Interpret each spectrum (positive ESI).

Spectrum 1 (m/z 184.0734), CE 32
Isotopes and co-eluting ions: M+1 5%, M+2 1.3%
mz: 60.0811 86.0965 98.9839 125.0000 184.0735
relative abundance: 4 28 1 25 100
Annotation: Peaks explained: 125.0000 C2H6O4P+, 86.0965 C5H12N+, 60.0811 C3H10N+. The ion is C5H15NO4P+. Elutes at 15.7 min.

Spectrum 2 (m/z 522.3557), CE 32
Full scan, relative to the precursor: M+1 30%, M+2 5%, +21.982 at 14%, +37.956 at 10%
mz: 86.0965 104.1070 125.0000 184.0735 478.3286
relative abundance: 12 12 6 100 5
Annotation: Lipid: LPC 18:1 (C26H52NO7P, [M+H]+). Elutes at 15.7 min.

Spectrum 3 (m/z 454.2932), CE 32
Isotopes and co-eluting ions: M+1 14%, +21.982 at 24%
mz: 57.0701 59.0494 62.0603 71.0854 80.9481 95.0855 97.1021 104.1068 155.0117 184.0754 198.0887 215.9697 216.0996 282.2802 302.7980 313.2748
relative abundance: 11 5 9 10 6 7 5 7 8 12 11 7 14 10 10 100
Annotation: The ion is C21H45NO7P+. Class: Glycerophospholipids. Elutes at 15.8 min.

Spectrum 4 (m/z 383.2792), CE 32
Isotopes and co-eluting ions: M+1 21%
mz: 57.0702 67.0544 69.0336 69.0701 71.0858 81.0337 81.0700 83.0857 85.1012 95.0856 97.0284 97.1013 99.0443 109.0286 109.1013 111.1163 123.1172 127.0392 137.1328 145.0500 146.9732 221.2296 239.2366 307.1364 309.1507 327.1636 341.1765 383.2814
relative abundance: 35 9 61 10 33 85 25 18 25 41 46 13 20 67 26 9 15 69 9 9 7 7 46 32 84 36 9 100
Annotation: The ion is C22H39O5+. Elutes at 15.7 min.
Ranked candidates for C22H42O7 [M+H-2H2O]+: CCCCCCCCCCCCCCCC(=O)OCC1OC(O)C(O)C(O)C1O, p=0.28; CCCCCCCCCCCCCCCC(=O)OC1C(O)C(O)C(O)C(O)C1O, p=0.05; none of these, p=0.67

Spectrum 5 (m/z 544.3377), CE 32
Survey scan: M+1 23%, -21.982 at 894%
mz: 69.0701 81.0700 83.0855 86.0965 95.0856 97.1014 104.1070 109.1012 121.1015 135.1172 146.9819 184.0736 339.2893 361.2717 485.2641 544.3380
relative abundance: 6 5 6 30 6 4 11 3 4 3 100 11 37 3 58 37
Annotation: Peaks explained: 485.2641 C23H43NaO7P+, 339.2893 C21H39O3+, 146.9819 C2H5NaO4P+. Lipid LPC 18:1 (C26H52NO7P, [M+Na]+); chains and positions are not fixed. Elutes at 15.7 min.

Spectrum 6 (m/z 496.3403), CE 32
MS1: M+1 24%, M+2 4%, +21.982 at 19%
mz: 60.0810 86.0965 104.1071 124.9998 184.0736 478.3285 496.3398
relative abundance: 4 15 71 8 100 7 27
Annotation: Peaks explained: 184.0736 C5H15NO4P+, 104.1071 C5H14NO+. Fragments are those of a lysophosphatidylcholine. Mass fits LPC 16:0, C24H50NO7P, as [M+H]+. Elutes at 15.8 min.

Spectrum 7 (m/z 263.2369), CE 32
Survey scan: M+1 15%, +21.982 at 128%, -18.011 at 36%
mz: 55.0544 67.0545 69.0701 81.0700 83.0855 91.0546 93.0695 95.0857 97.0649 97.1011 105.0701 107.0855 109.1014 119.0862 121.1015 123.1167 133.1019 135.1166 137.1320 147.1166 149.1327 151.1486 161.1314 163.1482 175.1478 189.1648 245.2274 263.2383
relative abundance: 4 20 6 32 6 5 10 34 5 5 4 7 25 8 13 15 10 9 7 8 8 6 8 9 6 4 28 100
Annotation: Peaks explained: 245.2274 C18H29+, 95.0857 C7H11+, 81.0700 C6H9+. The ion is C18H31O+. Class: Fatty Acyls. Elutes at 15.6 min.

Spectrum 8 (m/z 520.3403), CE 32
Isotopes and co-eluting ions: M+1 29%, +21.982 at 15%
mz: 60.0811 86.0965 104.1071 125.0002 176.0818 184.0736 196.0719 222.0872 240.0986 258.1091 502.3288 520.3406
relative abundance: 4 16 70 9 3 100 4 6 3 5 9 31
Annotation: Fragments are those of a lysophosphatidylcholine. Mass fits LPC 18:2, C26H50NO7P, as [M+H]+. Double-bond position and branching are not determined. Elutes at 15.6 min.

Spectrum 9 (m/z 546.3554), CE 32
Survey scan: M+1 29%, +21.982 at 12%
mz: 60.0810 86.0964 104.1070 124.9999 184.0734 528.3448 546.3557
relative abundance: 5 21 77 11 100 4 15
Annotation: Lipid: LPC 20:3 (C28H52NO7P, [M+H]+). Elutes at 15.7 min.

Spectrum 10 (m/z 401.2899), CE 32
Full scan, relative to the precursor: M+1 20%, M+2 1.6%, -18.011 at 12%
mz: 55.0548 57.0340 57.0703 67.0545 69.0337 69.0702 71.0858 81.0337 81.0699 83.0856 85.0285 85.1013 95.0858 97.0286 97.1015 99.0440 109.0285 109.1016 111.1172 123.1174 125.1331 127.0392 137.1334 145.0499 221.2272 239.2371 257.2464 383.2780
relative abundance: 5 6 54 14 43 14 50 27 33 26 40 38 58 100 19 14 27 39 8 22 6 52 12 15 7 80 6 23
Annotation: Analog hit: a known compound | CCCCCCCCCCCCCCCC(=O)OCC(O)c1oc(O)c(O)c1O | [M+H]+ | delta -13.9793 | +H2 -O. 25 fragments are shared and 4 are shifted. Ion C22H41O6+, neutral C22H40O6. Most simply a carbonyl reduced to CH2, position undetermined. The link is tentative. Elutes at 15.8 min.

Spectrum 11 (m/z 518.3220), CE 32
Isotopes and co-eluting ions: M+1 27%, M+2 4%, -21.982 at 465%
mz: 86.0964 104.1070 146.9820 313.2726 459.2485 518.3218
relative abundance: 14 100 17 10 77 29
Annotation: Fragments: 459.2485 C21H41NaO7P+, 146.9820 C2H5NaO4P+, 104.1070 C5H14NO+. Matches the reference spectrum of LPC 16:0: C24H50NO7P, ion [M+Na]+. Class: lysophosphatidylcholine. Elutes at 15.7 min.

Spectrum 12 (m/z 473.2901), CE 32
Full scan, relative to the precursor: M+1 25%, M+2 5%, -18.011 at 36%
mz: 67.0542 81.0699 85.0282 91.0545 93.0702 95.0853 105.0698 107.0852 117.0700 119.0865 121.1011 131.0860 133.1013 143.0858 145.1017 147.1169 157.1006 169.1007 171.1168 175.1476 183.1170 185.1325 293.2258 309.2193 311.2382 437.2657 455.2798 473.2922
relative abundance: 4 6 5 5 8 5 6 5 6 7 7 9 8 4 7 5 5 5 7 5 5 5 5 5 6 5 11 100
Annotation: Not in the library, but it fragments like 9-acetyl-17-hydroxy-10,14-dimethyl-20-oxahexacyclo[11.9.0.0<2,10>.0<4,9>.0<14, 19>.0<19,21>]docosane (CC(=O)C12CCCCC1CC1C3CC4OC45CC(O)CCC5(C)C3CCC12C) offset by +86.0004 = +C3H2O3. 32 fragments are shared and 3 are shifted. Formula C28H40O6, [M+H]+. The link is tentative. Elutes at 15.6 min.

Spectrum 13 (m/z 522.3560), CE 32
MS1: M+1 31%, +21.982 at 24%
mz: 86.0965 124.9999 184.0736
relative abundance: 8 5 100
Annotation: Level 3: LPC 18:1 | C26H52NO7P | [M+H]+. Elutes at 15.7 min.

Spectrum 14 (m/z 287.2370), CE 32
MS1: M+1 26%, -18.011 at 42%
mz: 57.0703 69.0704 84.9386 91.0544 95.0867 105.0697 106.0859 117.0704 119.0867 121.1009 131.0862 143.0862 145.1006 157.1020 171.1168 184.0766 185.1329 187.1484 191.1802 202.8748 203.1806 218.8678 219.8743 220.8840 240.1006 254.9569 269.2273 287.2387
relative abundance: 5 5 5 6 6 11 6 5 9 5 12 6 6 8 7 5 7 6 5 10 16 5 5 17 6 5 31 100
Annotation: The ion is C20H31O+. Elutes at 15.7 min.

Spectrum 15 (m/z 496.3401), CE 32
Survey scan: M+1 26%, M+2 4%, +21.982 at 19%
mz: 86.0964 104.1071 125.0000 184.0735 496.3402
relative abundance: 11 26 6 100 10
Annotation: Level 3: LPC 16:0 | C24H50NO7P | [M+H]+. Branching and the place of the chain on the backbone are not determined. Elutes at 15.6 min.

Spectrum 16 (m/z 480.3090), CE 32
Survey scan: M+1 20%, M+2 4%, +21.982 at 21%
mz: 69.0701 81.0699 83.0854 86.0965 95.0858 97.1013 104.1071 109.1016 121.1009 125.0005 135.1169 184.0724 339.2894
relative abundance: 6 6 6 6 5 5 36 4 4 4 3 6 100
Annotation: The ion is C23H47NO7P+. Class: Glycerophospholipids. Elutes at 15.7 min.

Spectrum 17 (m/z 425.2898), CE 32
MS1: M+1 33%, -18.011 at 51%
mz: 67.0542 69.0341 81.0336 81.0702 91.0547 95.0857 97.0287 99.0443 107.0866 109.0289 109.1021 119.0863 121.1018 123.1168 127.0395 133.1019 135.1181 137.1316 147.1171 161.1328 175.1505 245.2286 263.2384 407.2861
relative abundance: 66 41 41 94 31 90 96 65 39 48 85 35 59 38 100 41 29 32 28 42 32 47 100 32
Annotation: The ion is C24H41O6+. Elutes at 15.7 min.

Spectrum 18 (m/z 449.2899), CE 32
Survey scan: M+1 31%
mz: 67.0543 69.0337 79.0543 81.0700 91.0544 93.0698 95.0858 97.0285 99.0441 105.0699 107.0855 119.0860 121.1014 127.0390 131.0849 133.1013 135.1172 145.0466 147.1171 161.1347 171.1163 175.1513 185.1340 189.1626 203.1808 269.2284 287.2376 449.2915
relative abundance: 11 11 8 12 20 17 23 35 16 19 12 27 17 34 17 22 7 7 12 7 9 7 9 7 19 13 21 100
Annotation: The ion is C26H41O6+. Elutes at 15.7 min.

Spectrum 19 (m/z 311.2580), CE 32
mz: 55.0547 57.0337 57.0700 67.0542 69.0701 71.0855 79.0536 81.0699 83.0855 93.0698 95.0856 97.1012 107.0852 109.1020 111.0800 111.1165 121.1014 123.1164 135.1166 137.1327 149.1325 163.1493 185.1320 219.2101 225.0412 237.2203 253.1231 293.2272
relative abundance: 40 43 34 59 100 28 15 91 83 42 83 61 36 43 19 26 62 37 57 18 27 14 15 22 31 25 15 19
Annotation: Assigned ions: 121.1014 C9H13+, 97.1012 C7H13+, 95.0856 C7H11+, 83.0855 C6H11+, 81.0699 C6H9+, 69.0701 C5H9+. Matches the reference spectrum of MG 16:1: C19H36O4, ion [M+H-H2O]+. Class: monoacylglycerol. Elutes at 15.6 min.

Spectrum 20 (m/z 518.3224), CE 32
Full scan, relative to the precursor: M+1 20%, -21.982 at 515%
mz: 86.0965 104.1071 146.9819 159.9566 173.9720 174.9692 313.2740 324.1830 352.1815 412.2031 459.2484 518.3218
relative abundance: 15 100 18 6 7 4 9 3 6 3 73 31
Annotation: Fragment formulas: 459.2484 C21H41NaO7P+, 146.9819 C2H5NaO4P+, 104.1071 C5H14NO+, 86.0965 C5H12N+. C24H50NO7P, seen as [M+Na]+: LPC 16:0. Branching and the place of the chain on the backbone are not determined. Belongs to lysophosphatidylcholine. Elutes at 15.8 min.

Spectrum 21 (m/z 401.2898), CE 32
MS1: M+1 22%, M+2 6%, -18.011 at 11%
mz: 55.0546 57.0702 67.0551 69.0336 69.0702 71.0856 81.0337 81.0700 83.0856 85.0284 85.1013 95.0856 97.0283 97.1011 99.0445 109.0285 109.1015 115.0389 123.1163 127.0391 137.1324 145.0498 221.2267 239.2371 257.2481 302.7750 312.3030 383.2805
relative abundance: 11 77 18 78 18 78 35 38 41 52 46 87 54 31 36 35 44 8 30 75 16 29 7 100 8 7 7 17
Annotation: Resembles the [M+H]+ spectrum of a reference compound (CCCCCCCCCCCCCCCC(=O)OCC(O)c1oc(O)c(O)c1O, m/z 415.2690); the precursor differs by +H2 -O. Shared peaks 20, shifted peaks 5. So [M+H]+ of C22H40O6. Likely change: a carbonyl reduced to CH2. The link is tentative. Elutes at 15.7 min.

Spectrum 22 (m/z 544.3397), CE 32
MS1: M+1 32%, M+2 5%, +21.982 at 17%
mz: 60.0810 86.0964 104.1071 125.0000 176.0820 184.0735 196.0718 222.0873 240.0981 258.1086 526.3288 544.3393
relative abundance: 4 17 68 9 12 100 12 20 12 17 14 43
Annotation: Main product ions: 526.3288 C28H49NO6P+, 184.0735 C5H15NO4P+, 125.0000 C2H6O4P+, 104.1071 C5H14NO+, 86.0964 C5H12N+. Lipid: LPC 20:4 (C28H50NO7P, [M+H]+). Elutes at 15.6 min.

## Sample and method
Species: Homo sapiens
Instrument: Thermo Q Exactive HF-X Orbitrap
Run details: run type: standard; material: NIST SRM 1950 blood plasma; chromatography: Reversed phase; Acquity UPLC HSS T3 C18 (100 x 2.1mm, 1.8um)
Data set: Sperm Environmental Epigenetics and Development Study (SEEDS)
